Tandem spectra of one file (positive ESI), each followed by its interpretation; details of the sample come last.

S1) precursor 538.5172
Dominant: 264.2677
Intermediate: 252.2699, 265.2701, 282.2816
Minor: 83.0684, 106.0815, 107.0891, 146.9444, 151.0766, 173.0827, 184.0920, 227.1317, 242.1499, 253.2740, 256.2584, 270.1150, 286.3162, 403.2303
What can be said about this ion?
Lipid: Cer 18:1;O2/16:0 (C34H67NO3, [M+H]+). Double-bond positions are not determined. RT 9.5 min.
Peak formulas, by exact mass: m/z 264.2677 C18H34N+; m/z 252.2699 C17H34N+

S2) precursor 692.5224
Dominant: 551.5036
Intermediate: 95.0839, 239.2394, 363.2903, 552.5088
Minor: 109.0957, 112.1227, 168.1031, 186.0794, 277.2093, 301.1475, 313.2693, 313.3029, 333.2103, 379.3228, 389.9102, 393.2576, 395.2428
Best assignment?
Fragments are those of a phosphatidylethanolamine. Mass fits PE 32:0, C37H74NO8P, as [M+H]+. RT 8.7 min.
Peak formulas, by exact mass: m/z 551.5036 C35H67O4+; m/z 363.2903 C23H39O3+

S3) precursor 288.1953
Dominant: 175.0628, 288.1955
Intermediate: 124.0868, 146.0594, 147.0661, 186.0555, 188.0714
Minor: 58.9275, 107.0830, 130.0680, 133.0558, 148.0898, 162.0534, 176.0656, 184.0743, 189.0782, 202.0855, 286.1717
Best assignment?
Ion formula C18H26NO2+; adduct and structure open. Class: Quinolines and derivatives. Confidence 0.97. RT 11.4 min.
Peak formulas, by exact mass: m/z 288.1955 precursor; m/z 202.0855 C12H12NO2+ (C6H14 lost); m/z 188.0714 C11H10NO2+; m/z 175.0628 C10H9NO2+•; m/z 162.0534 C9H8NO2+; m/z 146.0594 C9H8NO+

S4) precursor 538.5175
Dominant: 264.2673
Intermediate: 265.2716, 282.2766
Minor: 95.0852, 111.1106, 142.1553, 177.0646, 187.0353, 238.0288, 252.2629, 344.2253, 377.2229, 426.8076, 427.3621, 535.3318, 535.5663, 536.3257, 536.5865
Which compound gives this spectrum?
Lipid: Cer 18:1;O2/16:0 (C34H67NO3, [M+H]+). Double-bond positions are not determined. RT 13.1 min.
Peak formulas, by exact mass: m/z 282.2766 C18H36NO+; m/z 264.2673 C18H34N+; m/z 95.0852 C7H11+

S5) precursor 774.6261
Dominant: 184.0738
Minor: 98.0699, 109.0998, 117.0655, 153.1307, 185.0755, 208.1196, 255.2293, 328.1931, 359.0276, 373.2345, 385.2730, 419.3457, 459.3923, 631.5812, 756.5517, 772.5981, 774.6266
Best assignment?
Unknown. RT 10.6 min.

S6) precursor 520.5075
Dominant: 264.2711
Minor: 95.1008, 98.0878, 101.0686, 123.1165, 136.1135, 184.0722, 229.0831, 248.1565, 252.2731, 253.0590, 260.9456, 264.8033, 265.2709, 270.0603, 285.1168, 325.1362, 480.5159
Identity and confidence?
Fragments are those of a ceramide. Mass fits Cer 18:1;O2/16:0, C34H67NO3, as [M+H-H2O]+. RT 13.2 min.
Peak formulas, by exact mass: m/z 123.1165 C9H15+

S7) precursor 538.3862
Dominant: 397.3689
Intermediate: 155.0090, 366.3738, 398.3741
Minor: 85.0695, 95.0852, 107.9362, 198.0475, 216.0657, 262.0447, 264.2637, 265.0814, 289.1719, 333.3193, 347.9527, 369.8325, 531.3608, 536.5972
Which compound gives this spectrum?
Lipid: LPE 22:0 (C27H56NO7P, [M+H]+). RT 9.0 min.
Peak formulas, by exact mass: m/z 397.3689 C25H49O3+; m/z 366.3738 C24H48NO+; m/z 265.0814 C10H18O6P+; m/z 155.0090 C3H8O5P+; m/z 95.0852 C7H11+

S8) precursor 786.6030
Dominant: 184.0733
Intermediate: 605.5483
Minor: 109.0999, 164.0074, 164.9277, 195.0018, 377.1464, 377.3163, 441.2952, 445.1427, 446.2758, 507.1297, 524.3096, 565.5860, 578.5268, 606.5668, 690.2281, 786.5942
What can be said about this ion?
Lipid: PC 36:2 (C44H84NO8P, [M+H]+). RT 8.2 min.
Peak formulas, by exact mass: m/z 786.5942 precursor; m/z 605.5483 C39H73O4+; m/z 578.5268 C33H73NO4P+; m/z 441.2952 C21H46O7P+; m/z 377.3163 C21H46O3P+; m/z 109.0999 C8H13+

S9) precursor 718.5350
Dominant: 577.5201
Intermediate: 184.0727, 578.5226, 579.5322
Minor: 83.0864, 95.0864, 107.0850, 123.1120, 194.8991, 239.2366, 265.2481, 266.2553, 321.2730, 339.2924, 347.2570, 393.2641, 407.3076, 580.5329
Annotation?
Ion formula C39H77NO8P+; adduct and structure open. Class: Glycerophospholipids. Confidence 0.97. RT 8.1 min.
Peak formulas, by exact mass: m/z 579.5322 C37H71O4+; m/z 577.5201 C37H69O4+; m/z 393.2641 C23H37O5+; m/z 347.2570 C22H35O3+; m/z 239.2366 C16H31O+; m/z 107.0850 C8H11+; m/z 95.0864 C7H11+; m/z 83.0864 C6H11+

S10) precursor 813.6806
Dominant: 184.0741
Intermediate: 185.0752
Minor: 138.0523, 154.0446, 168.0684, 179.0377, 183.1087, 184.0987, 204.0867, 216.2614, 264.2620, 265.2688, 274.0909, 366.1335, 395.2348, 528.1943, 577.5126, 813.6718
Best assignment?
sphingomyelin; SM 42:2;O2; C47H93N2O6P; [M+H]+. Sum composition; the individual chains are not resolved. RT 8.5 min.

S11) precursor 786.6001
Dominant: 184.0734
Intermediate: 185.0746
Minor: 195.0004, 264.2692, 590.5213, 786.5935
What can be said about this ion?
Ion formula C44H85NO8P+; adduct and structure open. Class: Glycerophospholipids. Confidence 0.99. RT 10.3 min.
Peak formulas, by exact mass: m/z 786.5935 precursor; m/z 264.2692 C18H34N+

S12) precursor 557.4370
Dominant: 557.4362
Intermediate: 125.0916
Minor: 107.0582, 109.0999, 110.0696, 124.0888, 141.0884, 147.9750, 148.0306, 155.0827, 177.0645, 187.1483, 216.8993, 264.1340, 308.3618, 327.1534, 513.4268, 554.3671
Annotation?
No annotation. RT 10.3 min.

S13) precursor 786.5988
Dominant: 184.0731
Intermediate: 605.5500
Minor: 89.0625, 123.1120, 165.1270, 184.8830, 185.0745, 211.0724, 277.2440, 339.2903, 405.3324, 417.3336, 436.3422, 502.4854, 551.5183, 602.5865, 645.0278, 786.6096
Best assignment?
[M+H]+ of PC 36:2, C44H84NO8P (rule-based lipid annotation). Only the total of carbons and double bonds is known. RT 8.8 min.
Peak formulas, by exact mass: m/z 605.5500 C39H73O4+; m/z 602.5865 C40H76NO2+; m/z 436.3422 C26H46NO4+; m/z 417.3336 C27H45O3+; m/z 339.2903 C21H39O3+; m/z 211.0724 C7H16O5P+; m/z 165.1270 C11H17O+

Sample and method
Species: Pseudomonas aeruginosa
MS platform: maXis
This injection: strain: PACF09; treatment: no bicarbonate (control)
Project: Bicarbonate and Pseudomonas 3D
Repository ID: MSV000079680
